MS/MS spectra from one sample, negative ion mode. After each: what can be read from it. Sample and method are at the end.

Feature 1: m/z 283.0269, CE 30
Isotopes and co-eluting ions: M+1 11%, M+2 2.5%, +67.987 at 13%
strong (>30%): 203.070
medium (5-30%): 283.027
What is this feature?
C12H11O6S-; most likely C12H12O6S as [M-H]-. No structure assigned. Retention time: 60 s.
Fragment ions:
- 203.070 C12H11O3- loss of SO3
- 283.027 precursor

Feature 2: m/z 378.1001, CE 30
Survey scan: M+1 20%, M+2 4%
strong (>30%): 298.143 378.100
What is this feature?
C18H20NO6S-; most likely C18H21NO6S as [M-H]-. No structure assigned. Retention time: 61 s.
Fragment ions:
- 298.143 C18H20NO3- loss of SO3
- 378.100 precursor

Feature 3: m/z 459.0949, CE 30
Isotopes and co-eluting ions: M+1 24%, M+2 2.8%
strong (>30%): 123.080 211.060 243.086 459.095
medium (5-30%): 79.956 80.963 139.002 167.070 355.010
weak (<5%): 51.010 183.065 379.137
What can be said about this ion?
C19H23O11S-; most likely C19H24O11S as [M-H]-. No structure assigned. Retention time: 62 s.
Fragment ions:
- 80.963 HO3S-
- 123.080 C8H11O-
- 167.070 C9H11O3-
- 183.065 C9H11O4-
- 211.060 C10H11O5-
- 243.086 C11H15O6-
- 355.010 C14H11O9S-
- 379.137 C19H23O8- loss of SO3
- 459.095 precursor

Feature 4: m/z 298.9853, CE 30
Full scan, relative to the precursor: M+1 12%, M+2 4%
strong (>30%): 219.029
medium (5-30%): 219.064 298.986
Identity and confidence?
C11H7O8S-; most likely C11H8O8S as [M-H]-. No structure assigned. Retention time: 62 s.
Fragment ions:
- 219.029 C11H7O5- loss of SO3
- 298.986 precursor

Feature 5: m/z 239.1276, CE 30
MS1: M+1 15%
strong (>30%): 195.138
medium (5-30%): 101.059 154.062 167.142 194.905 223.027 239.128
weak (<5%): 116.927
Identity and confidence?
C13H19O4-; most likely C13H20O4 as [M-H]-. No structure assigned. Retention time: 63 s.
Fragment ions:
- 101.059 C5H9O2-
- 154.062 C8H10O3-•
- 167.142 C11H19O- loss of C2O3
- 195.138 C12H19O2- loss of CO2
- 239.128 precursor
Possible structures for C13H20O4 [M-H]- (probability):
- 7% CC(C)CC(=O)C1=C(O)C(CC(C)C)OC1=O
- 7% CC(C)(C)C(=O)C1(O)OC(=O)C=C1C(C)(C)C (in silico)
- 86% other

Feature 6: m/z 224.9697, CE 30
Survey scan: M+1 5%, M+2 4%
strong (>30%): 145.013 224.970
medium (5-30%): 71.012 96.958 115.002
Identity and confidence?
C5H5O8S-; most likely C5H6O8S as [M-H]-. No structure assigned. Retention time: 65 s.
Fragment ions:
- 71.012 C3H3O2-
- 96.958 HO4S-
- 115.002 C4H3O4-
- 145.013 C5H5O5- loss of SO3
- 224.970 precursor
Possible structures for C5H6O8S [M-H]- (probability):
- 11% O=C1OC(CO)C(O)=C1OS(=O)(=O)O (in silico)
- 6% O=C1OC(CO)C(OS(=O)(=O)O)=C1O (in silico)
- 83% other

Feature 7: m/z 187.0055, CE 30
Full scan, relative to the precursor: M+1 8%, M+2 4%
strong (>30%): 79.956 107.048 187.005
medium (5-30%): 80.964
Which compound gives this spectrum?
C7H7O4S-; most likely C7H8O4S as [M-H]-. No structure assigned. Likely class: Organic sulfuric acids and derivatives. Retention time: 66 s.
Fragment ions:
- 80.964 HO3S-
- 107.048 C7H7O- loss of SO3
- 187.005 precursor
Possible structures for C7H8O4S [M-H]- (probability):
- 37% p-Cresol sulfate, Cc1ccc(OS(=O)(=O)O)cc1
- 5% o-cresol sulfate, Cc1ccccc1OS(=O)(=O)O
- 58% other

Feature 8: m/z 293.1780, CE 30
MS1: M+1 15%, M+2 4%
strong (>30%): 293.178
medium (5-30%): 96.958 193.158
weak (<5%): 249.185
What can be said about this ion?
C14H29O4S-; most likely C14H30O4S as [M-H]-. No structure assigned. Likely class: Organic sulfuric acids and derivatives. Retention time: 67 s.
Fragment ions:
- 96.958 HO4S-
- 193.158 C13H21O-
- 293.178 precursor
Possible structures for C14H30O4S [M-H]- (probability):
- 43% sodium-tetradecyl-sulfate, CCCCC(CC)CCC(CC(C)C)OS(=O)(=O)O
- 31% Myristyl sulfate, CCCCCCCCCCCCCCOS(=O)(=O)O
- 26% other

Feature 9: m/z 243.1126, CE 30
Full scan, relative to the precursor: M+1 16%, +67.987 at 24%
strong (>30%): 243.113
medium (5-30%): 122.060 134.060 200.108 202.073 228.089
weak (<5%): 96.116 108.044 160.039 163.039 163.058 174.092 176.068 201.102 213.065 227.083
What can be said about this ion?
Ion formula C14H15N2O2-; adduct and structure open. Retention time: 67 s.
Fragment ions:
- 108.044 C6H6NO-
- 122.060 C7H8NO-
- 134.060 C8H8NO-
- 160.039 C9H6NO2- loss of C5H9N
- 201.102 C12H13N2O- loss of C2H2O
- 202.073 C11H10N2O2-•
- 213.065 C12H9N2O2- loss of C2H6
- 228.089 C13H12N2O2-•
- 243.113 precursor

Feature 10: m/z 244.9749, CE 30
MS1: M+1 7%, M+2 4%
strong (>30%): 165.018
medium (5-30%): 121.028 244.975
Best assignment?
C8H5O7S-; most likely C8H6O7S as [M-H]-. No structure assigned. Retention time: 68 s.
Fragment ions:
- 121.028 C7H5O2-
- 165.018 C8H5O4- loss of SO3
- 244.975 precursor
Possible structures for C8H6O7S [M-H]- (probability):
- 6% 3-sulfooxycarbonylbenzoic acid, O=C(O)c1cccc(C(=O)OS(=O)(=O)O)c1
- 4% O=Cc1cc(OS(=O)(=O)O)cc(C(=O)O)c1 (in silico)
- 3% 4-sulfooxycarbonylbenzoic acid, O=C(O)c1ccc(C(=O)OS(=O)(=O)O)cc1
- 3% O=Cc1ccc(OS(=O)(=O)O)c(C(=O)O)c1 (in silico)
- 84% other

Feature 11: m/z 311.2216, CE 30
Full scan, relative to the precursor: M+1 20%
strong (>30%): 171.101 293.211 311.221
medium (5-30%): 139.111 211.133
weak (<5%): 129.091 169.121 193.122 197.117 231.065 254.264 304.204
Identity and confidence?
Ion formula C18H31O4-; adduct and structure open. Likely class: Fatty Acyls. Retention time: 70 s.
Fragment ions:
- 129.091 C7H13O2-
- 139.111 C9H15O-
- 169.121 C10H17O2-
- 171.101 C9H15O3-
- 193.122 C12H17O2-
- 197.117 C11H17O3-
- 211.133 C12H19O3-
- 293.211 C18H29O3- loss of H2O
- 311.221 precursor

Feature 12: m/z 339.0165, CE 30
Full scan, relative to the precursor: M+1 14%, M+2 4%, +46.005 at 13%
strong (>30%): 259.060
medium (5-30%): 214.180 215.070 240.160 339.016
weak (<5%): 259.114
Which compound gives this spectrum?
C14H11O8S-; most likely C14H12O8S as [M-H]-. No structure assigned. Retention time: 72 s.
Fragment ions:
- 215.070 C13H11O3-
- 259.060 C14H11O5- loss of SO3
- 339.016 precursor
Possible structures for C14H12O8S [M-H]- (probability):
- 9% CC1Cc2cc3cc(OS(=O)(=O)O)cc(O)c3c(O)c2C(=O)O1 (in silico)
- 4% CC(=O)c1c(C)cc2cc(C(=O)O)cc(OS(=O)(=O)O)c2c1O (in silico)
- 4% CC1Cc2cc3cc(O)cc(OS(=O)(=O)O)c3c(O)c2C(=O)O1 (in silico)
- 83% other

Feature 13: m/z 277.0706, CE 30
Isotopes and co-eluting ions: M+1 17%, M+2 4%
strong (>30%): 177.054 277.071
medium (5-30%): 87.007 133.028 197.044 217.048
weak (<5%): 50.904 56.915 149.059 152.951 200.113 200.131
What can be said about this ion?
Ion formula C14H13O6-; adduct and structure open. Retention time: 73 s.
Fragment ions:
- 87.007 C3H3O3-
- 133.028 C8H5O2-
- 149.059 C9H9O2-
- 177.054 C10H9O3-
- 197.044 C9H9O5- loss of C5H4O
- 217.048 C12H9O4- loss of C2H4O2
- 277.071 precursor

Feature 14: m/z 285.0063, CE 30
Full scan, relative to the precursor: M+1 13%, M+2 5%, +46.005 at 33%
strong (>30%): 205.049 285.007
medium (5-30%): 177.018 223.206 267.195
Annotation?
C11H9O7S-; most likely C11H10O7S as [M-H]-. No structure assigned. Retention time: 76 s.
Fragment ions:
- 177.018 C9H5O4-
- 205.049 C11H9O4- loss of SO3
- 285.007 precursor

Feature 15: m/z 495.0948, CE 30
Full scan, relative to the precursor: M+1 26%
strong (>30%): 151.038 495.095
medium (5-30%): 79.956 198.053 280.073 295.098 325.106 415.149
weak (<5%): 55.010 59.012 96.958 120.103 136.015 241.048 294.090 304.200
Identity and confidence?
C22H23O11S-; most likely C22H24O11S as [M-H]-. No structure assigned. Retention time: 77 s.
Fragment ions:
- 96.958 HO4S-
- 151.038 C8H7O3-
- 198.053 C9H10O5-•
- 241.048 C14H9O4-
- 280.073 C14H16O4S-•
- 295.098 C15H19O4S-
- 495.095 precursor
Possible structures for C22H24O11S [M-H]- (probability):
- 11% COc1cc(C2OCC3(OC(C)=O)C(c4ccc(OS(=O)(=O)O)c(OC)c4)OCC23)ccc1O (in silico)
- 4% COc1cc(C2OCC3C(c4ccc(OS(=O)(=O)O)c(OC)c4)OCC23OC(C)=O)ccc1O (in silico)
- 85% other

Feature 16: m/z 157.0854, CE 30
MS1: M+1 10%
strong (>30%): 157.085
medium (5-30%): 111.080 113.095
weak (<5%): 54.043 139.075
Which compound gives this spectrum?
Ion formula C8H13O3-; adduct and structure open. Retention time: 78 s.
Fragment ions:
- 111.080 C7H11O- loss of CH2O2
- 113.095 C7H13O- loss of CO2
- 139.075 C8H11O2- loss of H2O
- 157.085 precursor

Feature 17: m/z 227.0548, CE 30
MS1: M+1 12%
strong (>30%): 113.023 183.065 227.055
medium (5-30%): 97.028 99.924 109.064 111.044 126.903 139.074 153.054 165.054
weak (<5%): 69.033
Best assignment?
Ion formula C10H11O6-; adduct and structure open. Retention time: 81 s.
Fragment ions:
- 97.028 C5H5O2-
- 109.064 C7H9O-
- 111.044 C6H7O2-
- 113.023 C5H5O3-
- 139.074 C8H11O2- loss of C2O4
- 153.054 C8H9O3- loss of C2H2O3
- 165.054 C9H9O3- loss of CH2O3
- 183.065 C9H11O4- loss of CO2
- 227.055 precursor

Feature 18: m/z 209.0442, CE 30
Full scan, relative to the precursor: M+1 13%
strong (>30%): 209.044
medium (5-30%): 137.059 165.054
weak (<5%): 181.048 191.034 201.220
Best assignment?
C10H9O5-; most likely C10H10O5 as [M-H]-. No structure assigned. Retention time: 81 s.
Fragment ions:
- 137.059 C8H9O2- loss of C2O3
- 165.054 C9H9O3- loss of CO2
- 181.048 C9H9O4- loss of CO
- 191.034 C10H7O4- loss of H2O
- 209.044 precursor

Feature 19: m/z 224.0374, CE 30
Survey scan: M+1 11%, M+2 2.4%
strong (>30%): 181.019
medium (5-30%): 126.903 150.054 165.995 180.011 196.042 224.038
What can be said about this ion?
Ion C10H10NO3S-; neutral C10H11NO3S, RDBE 6; structure open. Retention time: 81 s.
Fragment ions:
- 150.054 C8H8NO2- loss of C2H2OS
- 165.995 C7H4NO2S- loss of C3H6O
- 180.011 C8H6NO2S- loss of C2H4O
- 181.019 C8H7NO2S-•
- 196.042 C9H10NO2S- loss of CO
- 224.038 precursor

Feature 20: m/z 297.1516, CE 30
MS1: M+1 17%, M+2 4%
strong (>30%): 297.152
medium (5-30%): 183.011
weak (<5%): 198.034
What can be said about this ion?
C16H25O3S-; most likely C16H26O3S as [M-H]-. No structure assigned. Retention time: 82 s.
Fragment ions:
- 183.011 C8H7O3S-
- 297.152 precursor
Possible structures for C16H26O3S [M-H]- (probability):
- 19% 4-decan-3-ylbenzenesulfonic acid, CCCCCCCC(CC)c1ccc(S(=O)(=O)O)cc1
- 7% 4-decan-2-ylbenzenesulfonic acid, CCCCCCCCC(C)c1ccc(S(=O)(=O)O)cc1
- 5% 4-decylbenzenesulfonic acid, CCCCCCCCCCc1ccc(S(=O)(=O)O)cc1
- 4% 4-decan-5-ylbenzenesulfonic acid, CCCCCC(CCCC)c1ccc(S(=O)(=O)O)cc1
- 4% C10-LAS, CCCCCCC(CCC)c1ccc(S(=O)(=O)O)cc1
- 61% other

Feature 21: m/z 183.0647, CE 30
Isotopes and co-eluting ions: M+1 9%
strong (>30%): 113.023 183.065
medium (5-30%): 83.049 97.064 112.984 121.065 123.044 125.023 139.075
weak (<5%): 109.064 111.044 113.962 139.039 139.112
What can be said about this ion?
Ion formula C9H11O4-; adduct and structure open. Retention time: 84 s.
Fragment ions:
- 83.049 C5H7O-
- 97.064 C6H9O- loss of C3H2O3
- 109.064 C7H9O- loss of C2H2O3
- 111.044 C6H7O2- loss of C3H4O2
- 113.023 C5H5O3- loss of C4H6O
- 121.065 C8H9O- loss of CH2O3
- 123.044 C7H7O2- loss of C2H4O2
- 125.023 C6H5O3- loss of C3H6O
- 139.039 C7H7O3- loss of C2H4O
- 139.075 C8H11O2- loss of CO2
- 183.065 precursor

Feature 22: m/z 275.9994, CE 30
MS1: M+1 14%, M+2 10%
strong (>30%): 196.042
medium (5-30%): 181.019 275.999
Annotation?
C9H10NO5S2-; most likely C9H11NO5S2 as [M-H]-. No structure assigned. Retention time: 86 s.
Fragment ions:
- 181.019 C8H7NO2S-•
- 196.042 C9H10NO2S- loss of SO3
- 275.999 precursor
Possible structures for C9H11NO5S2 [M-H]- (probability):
- 18% 3-(methylthio)acetaminophen sulfate, CSc1cc(NC(C)=O)ccc1OS(=O)(=O)O
- 82% other

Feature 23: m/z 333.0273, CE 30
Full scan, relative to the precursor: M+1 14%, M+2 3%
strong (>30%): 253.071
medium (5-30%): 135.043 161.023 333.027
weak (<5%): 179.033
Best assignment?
C12H13O9S-; most likely C12H14O9S as [M-H]-. No structure assigned. Retention time: 86 s.
Fragment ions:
- 135.043 C8H7O2-
- 161.023 C9H5O3-
- 179.033 C9H7O4-
- 253.071 C12H13O6- loss of SO3
- 333.027 precursor
Possible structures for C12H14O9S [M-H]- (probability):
- 7% O=C(C=Cc1ccc(O)c(O)c1)OCC(CO)OS(=O)(=O)O (in silico)
- 5% O=C(C=Cc1ccc(O)c(O)c1)OCC(O)COS(=O)(=O)O (in silico)
- 88% other

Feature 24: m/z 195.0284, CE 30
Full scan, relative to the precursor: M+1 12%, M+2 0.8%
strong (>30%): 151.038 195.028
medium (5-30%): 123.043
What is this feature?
C9H7O5-; most likely C9H8O5 as [M-H]-. No structure assigned. Likely class: Benzene and substituted derivatives. Retention time: 86 s.
Fragment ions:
- 123.043 C7H7O2- loss of C2O3
- 151.038 C8H7O3- loss of CO2
- 195.028 precursor

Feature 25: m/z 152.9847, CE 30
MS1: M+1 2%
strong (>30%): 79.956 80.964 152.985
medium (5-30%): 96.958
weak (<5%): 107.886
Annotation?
C3H5O5S-; most likely C3H6O5S as [M-H]-. No structure assigned. Retention time: 87 s.
Fragment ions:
- 80.964 HO3S- loss of C3H4O2
- 96.958 HO4S- loss of C3H4O
- 152.985 precursor
Possible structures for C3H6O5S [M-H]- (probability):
- 15% 2-oxopropyl hydrogen sulfate, CC(=O)COS(=O)(=O)O
- 14% 2-hydroxy-1-oxopropane-1-sulfonic acid, CC(O)C(=O)S(=O)(=O)O
- 5% ethoxy(oxo)methanesulfonic acid, CCOC(=O)S(=O)(=O)O
- 4% oxiran-2-ylmethyl hydrogen sulfate, O=S(=O)(O)OCC1CO1
- 62% other

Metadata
Source: Homo sapiens
MS platform: Thermo Q Exactive Plus Orbitrap
This injection: method: HILIC, negative mode; material: jejunum lumen supernatant; time: time point 9; factor: Time point 9
Title: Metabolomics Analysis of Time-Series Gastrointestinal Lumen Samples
